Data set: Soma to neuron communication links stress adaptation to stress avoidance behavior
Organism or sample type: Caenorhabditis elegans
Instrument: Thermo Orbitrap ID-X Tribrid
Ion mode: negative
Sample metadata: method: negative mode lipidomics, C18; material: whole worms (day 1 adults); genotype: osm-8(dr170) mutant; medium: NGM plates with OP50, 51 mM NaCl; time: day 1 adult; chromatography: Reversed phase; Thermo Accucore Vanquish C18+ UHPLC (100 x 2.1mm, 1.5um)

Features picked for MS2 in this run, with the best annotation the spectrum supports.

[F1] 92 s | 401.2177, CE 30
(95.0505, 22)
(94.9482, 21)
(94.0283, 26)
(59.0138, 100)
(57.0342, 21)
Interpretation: The ion is C20H33O8-.
Annotated peaks: 95.0505 = C6H7O- | 59.0138 = C2H3O2- | 57.0342 = C3H5O-

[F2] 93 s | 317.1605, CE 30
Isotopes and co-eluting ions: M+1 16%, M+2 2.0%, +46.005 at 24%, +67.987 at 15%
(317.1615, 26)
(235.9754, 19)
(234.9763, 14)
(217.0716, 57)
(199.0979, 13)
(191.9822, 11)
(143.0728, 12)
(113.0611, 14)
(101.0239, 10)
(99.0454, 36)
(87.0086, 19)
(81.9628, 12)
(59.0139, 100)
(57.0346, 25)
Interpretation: Best ion formula, uncertain: C15H25O7-.
Annotated peaks: 317.1615 = precursor | 217.0716 = C9H13O6- | 199.0979 = C10H15O4- | 113.0611 = C6H9O2- | 101.0239 = C4H5O3- | 99.0454 = C5H7O2- | 87.0086 = C3H3O3- | 59.0139 = C2H3O2- | 57.0346 = C3H5O-

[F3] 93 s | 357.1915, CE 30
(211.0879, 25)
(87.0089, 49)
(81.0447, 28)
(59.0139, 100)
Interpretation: The ion is C18H29O7-.
Annotated peaks: 87.0089 = C3H3O3- | 59.0139 = C2H3O2-

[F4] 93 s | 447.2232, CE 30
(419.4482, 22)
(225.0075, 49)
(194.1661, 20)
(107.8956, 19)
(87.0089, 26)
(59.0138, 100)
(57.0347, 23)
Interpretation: The ion is C21H35O10-.
Annotated peaks: 87.0089 = C3H3O3- | 59.0138 = C2H3O2- | 57.0347 = C3H5O-

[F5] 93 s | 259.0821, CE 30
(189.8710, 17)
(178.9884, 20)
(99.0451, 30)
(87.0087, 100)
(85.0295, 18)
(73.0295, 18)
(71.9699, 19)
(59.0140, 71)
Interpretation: The ion is C11H15O7-.
Annotated peaks: 99.0451 = C5H7O2- | 87.0087 = C3H3O3- | 85.0295 = C4H5O2- | 73.0295 = C3H5O2- | 59.0140 = C2H3O2-
